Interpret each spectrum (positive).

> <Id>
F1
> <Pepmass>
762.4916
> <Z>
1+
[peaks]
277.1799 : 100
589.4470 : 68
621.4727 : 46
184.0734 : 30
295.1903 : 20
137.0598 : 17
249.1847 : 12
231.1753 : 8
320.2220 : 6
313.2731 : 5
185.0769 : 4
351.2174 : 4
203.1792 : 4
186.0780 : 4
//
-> No annotation. Retention time: 7.4 min.

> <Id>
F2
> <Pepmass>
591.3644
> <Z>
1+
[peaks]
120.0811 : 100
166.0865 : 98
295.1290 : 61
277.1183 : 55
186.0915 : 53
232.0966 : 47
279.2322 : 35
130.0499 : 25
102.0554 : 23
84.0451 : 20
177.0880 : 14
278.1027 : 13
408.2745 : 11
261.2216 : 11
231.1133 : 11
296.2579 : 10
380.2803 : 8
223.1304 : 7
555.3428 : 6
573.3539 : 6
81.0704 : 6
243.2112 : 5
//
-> Ion C32H51N2O8+, likely [M+H]+ of C32H50N2O8; structure open. Retention time: 7.4 min.
Peak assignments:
- m/z 573.3539 C32H49N2O7+
- m/z 555.3428 C32H47N2O6+
- m/z 408.2745 C23H38NO5+
- m/z 380.2803 C22H38NO4+
- m/z 296.2579 C18H34NO2+
- m/z 295.1290 C14H19N2O5+
- m/z 279.2322 C18H31O2+
- m/z 278.1027 C14H16NO5+
- m/z 277.1183 C14H17N2O4+
- m/z 261.2216 C18H29O+
- m/z 243.2112 C18H27+
- m/z 232.0966 C13H14NO3+
- m/z 231.1133 C13H15N2O2+
- m/z 186.0915 C12H12NO+
- m/z 177.0880 C6H13N2O4+
- m/z 166.0865 C9H12NO2+
- m/z 130.0499 C5H8NO3+
- m/z 120.0811 C8H10N+
- m/z 102.0554 C4H8NO2+
- m/z 84.0451 C4H6NO+
- m/z 81.0704 C6H9+
Chance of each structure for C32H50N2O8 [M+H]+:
- O=C(O)CCCCCCCCCCCCCCCCC(=O)NC(CCC(=O)NC(Cc1ccccc1)C(=O)O)C(=O)O (in silico) (0.18)
- not listed (0.82)

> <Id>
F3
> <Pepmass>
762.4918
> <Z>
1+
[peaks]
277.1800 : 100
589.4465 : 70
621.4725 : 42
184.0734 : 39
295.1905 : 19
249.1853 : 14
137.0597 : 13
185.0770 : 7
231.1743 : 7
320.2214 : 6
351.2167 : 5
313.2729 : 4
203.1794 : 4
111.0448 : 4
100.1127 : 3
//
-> Not annotated. Retention time: 7.5 min.

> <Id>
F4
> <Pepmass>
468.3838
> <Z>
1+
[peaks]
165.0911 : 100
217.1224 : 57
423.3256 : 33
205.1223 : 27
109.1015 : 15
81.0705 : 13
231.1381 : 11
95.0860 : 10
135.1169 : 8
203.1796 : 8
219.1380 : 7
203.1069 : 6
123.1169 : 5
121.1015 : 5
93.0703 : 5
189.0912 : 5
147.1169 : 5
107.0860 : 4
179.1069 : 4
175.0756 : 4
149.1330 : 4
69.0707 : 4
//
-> Formula only (level 4): ion C31H50NO2+; adduct uncertain. Retention time: 7.6 min.
Peak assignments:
- m/z 423.3256 C29H43O2+
- m/z 231.1381 C15H19O2+
- m/z 219.1380 C14H19O2+
- m/z 217.1224 C14H17O2+
- m/z 205.1223 C13H17O2+
- m/z 203.1796 C15H23+
- m/z 203.1069 C13H15O2+
- m/z 189.0912 C12H13O2+
- m/z 165.0911 C10H13O2+
- m/z 147.1169 C11H15+
- m/z 135.1169 C10H15+
- m/z 123.1169 C9H15+
- m/z 121.1015 C9H13+
- m/z 109.1015 C8H13+
- m/z 95.0860 C7H11+
- m/z 93.0703 C7H9+
- m/z 81.0705 C6H9+

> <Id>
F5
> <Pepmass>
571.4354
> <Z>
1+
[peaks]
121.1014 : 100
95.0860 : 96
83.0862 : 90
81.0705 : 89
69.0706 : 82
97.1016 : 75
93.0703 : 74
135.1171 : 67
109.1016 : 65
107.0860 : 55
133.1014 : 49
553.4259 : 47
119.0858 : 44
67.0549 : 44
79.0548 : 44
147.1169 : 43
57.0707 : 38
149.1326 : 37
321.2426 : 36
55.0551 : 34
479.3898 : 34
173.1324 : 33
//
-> Ion formula C36H59O5+; adduct and structure open. Retention time: 7.6 min.
Peak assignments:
- m/z 553.4259 C36H57O4+
- m/z 479.3898 C33H51O2+
- m/z 321.2426 C20H33O3+
- m/z 173.1324 C13H17+
- m/z 149.1326 C11H17+
- m/z 147.1169 C11H15+
- m/z 135.1171 C10H15+
- m/z 133.1014 C10H13+
- m/z 121.1014 C9H13+
- m/z 119.0858 C9H11+
- m/z 109.1016 C8H13+
- m/z 107.0860 C8H11+
- m/z 97.1016 C7H13+
- m/z 95.0860 C7H11+
- m/z 93.0703 C7H9+
- m/z 83.0862 C6H11+
- m/z 81.0705 C6H9+
- m/z 79.0548 C6H7+
- m/z 69.0706 C5H9+
- m/z 67.0549 C5H7+
- m/z 57.0707 C4H9+
- m/z 55.0551 C4H7+

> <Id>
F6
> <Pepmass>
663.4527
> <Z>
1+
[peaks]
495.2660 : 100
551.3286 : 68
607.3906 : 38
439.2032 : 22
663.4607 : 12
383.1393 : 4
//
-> [M+H]+, C42H63O4P, c1(C(C)(C)C)cc(C(C)(C)C)ccc1OP(=O)(Oc1ccc(C(C)(C)C)cc1C(C)(C)C)Oc1ccc(C(C)(C)C)cc1C(C)(C)C, Tris(2,4-di-tert-butylphenyl)phosphate [level 2]. Retention time: 7.7 min.
Peak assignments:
- m/z 663.4607 precursor
- m/z 607.3906 C38H56O4P+
- m/z 551.3286 C34H48O4P+
- m/z 495.2660 C30H40O4P+
- m/z 439.2032 C26H32O4P+

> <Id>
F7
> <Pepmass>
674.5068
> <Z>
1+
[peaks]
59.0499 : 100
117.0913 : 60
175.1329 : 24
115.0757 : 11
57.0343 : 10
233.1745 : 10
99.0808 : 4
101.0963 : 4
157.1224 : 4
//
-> C33H68O12, seen as [M+NH4]+; assigned to PPG (11), CC(O)COC(C)COC(C)COC(C)COC(C)COC(C)COC(C)COC(C)COC(C)COC(C)COC(C)CO. Retention time: 7.7 min.
Peak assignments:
- m/z 233.1745 C12H25O4+
- m/z 175.1329 C9H19O3+
- m/z 117.0913 C6H13O2+
- m/z 115.0757 C6H11O2+
- m/z 101.0963 C6H13O+
- m/z 99.0808 C6H11O+
- m/z 59.0499 C3H7O+
- m/z 57.0343 C3H5O+
Chance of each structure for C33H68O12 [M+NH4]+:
- PPG (11), CC(O)COC(C)COC(C)COC(C)COC(C)COC(C)COC(C)COC(C)COC(C)COC(C)COC(C)CO (0.94)
- not listed (0.06)

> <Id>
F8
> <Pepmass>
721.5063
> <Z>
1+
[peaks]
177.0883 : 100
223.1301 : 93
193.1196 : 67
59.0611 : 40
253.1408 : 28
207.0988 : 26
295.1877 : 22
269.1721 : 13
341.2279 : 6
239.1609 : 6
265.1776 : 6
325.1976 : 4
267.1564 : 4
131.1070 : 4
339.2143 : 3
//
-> No annotation. Retention time: 7.9 min.

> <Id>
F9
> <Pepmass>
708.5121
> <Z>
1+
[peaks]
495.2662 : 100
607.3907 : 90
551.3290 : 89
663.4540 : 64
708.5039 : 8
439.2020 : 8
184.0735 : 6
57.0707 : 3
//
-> No confident match or formula. Retention time: 8.0 min.

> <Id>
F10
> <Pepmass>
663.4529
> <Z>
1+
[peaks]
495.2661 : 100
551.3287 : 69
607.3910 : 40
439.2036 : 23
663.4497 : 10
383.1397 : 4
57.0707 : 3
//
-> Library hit: Tris(2,4-di-tert-butylphenyl)phosphate; C42H63O4P; [M+H]+; CC(C)(C)c1ccc(OP(=O)(Oc2ccc(C(C)(C)C)cc2C(C)(C)C)Oc2ccc(C(C)(C)C)cc2C(C)(C)C)c(C(C)(C)C)c1. Retention time: 8.2 min.
Peak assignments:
- m/z 663.4497 precursor
- m/z 607.3910 C38H56O4P+
- m/z 551.3287 C34H48O4P+
- m/z 495.2661 C30H40O4P+
- m/z 439.2036 C26H32O4P+

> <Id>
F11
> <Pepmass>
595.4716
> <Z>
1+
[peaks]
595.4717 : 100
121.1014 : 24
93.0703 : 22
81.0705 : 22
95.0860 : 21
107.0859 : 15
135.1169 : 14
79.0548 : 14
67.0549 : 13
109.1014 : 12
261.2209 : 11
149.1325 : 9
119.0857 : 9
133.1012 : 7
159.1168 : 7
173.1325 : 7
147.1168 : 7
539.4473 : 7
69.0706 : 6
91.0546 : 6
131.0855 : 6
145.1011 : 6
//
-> Ion formula C39H63O4+; adduct and structure open. Retention time: 8.3 min.
Peak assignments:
- m/z 595.4717 precursor
- m/z 539.4473 C36H59O3+
- m/z 261.2209 C18H29O+
- m/z 173.1325 C13H17+
- m/z 159.1168 C12H15+
- m/z 149.1325 C11H17+
- m/z 147.1168 C11H15+
- m/z 145.1011 C11H13+
- m/z 135.1169 C10H15+
- m/z 133.1012 C10H13+
- m/z 131.0855 C10H11+
- m/z 121.1014 C9H13+
- m/z 119.0857 C9H11+
- m/z 109.1014 C8H13+
- m/z 107.0859 C8H11+
- m/z 95.0860 C7H11+
- m/z 93.0703 C7H9+
- m/z 91.0546 C7H7+
- m/z 81.0705 C6H9+
- m/z 79.0548 C6H7+
- m/z 69.0706 C5H9+
- m/z 67.0549 C5H7+

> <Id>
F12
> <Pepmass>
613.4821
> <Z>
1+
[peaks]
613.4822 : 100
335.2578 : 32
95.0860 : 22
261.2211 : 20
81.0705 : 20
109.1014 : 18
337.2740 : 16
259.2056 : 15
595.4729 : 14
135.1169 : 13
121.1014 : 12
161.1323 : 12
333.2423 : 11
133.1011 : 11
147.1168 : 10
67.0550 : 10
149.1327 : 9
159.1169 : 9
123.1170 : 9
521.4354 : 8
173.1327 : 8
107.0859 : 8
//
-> Ion formula C39H65O5+; adduct and structure open. Retention time: 8.3 min.
Peak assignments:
- m/z 613.4822 precursor
- m/z 595.4729 C39H63O4+
- m/z 521.4354 C36H57O2+
- m/z 337.2740 C21H37O3+
- m/z 335.2578 C21H35O3+
- m/z 333.2423 C21H33O3+
- m/z 261.2211 C18H29O+
- m/z 259.2056 C18H27O+
- m/z 173.1327 C13H17+
- m/z 161.1323 C12H17+
- m/z 159.1169 C12H15+
- m/z 149.1327 C11H17+
- m/z 147.1168 C11H15+
- m/z 135.1169 C10H15+
- m/z 133.1011 C10H13+
- m/z 123.1170 C9H15+
- m/z 121.1014 C9H13+
- m/z 109.1014 C8H13+
- m/z 107.0859 C8H11+
- m/z 95.0860 C7H11+
- m/z 81.0705 C6H9+
- m/z 67.0550 C5H7+

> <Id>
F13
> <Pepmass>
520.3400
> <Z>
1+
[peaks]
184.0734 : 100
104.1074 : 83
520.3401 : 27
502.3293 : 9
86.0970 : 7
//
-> LPC 18:2, C26H50NO7P, [M+H]+; lysophosphatidylcholine by its class-specific fragments. Retention time: 8.5 min.
Peak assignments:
- m/z 520.3401 precursor
- m/z 502.3293 C26H49NO6P+
- m/z 184.0734 C5H15NO4P+
- m/z 104.1074 C5H14NO+
- m/z 86.0970 C5H12N+

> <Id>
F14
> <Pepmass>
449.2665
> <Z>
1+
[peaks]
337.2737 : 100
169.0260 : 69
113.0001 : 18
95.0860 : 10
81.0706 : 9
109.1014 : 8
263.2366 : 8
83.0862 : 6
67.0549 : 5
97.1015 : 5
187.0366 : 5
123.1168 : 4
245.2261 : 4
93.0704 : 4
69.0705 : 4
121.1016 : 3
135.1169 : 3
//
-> Ion C22H42O7P+, likely [M+H]+ of C22H41O7P; structure open. Likely class: Glycerophospholipids. Retention time: 8.5 min.
Peak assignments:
- m/z 337.2737 C21H37O3+
- m/z 263.2366 C18H31O+
- m/z 187.0366 C4H12O6P+
- m/z 169.0260 C4H10O5P+
- m/z 123.1168 C9H15+
- m/z 113.0001 CH6O4P+
- m/z 109.1014 C8H13+
- m/z 97.1015 C7H13+
- m/z 95.0860 C7H11+
- m/z 83.0862 C6H11+
- m/z 81.0706 C6H9+
- m/z 67.0549 C5H7+
Chance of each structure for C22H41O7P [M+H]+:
- CCCCCC=CCC=CCCCCCCCC(=O)OCC(O)COP(=O)(O)OC (0.44)
- CCCCCC=CCC=CCCCCCCCC(=O)OC(CO)COP(=O)(O)OC (in silico) (0.05)
- not listed (0.51)

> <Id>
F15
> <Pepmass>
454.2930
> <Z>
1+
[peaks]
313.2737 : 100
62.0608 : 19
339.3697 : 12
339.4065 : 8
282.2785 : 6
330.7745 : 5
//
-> Fragments are those of a lysophosphatidylethanolamine. Mass fits LPE 16:0, C21H44NO7P, as [M+H]+. Retention time: 8.6 min.
Peak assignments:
- m/z 313.2737 C19H37O3+
- m/z 282.2785 C18H36NO+
- m/z 62.0608 C2H8NO+

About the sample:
Source: Bauhinia tomentosa
Mass spectrometer: Orbitrap Fusion
Preparation in this study: Methanolic extracts of plant tissue analysed on an Orbitrap Fusion mass spectrometer.
Method: Orbitrap Fusion
Extract: methanol
Material: seed
Dataset: Moroidin producing plant extracts
Tags: moroidin
Accession: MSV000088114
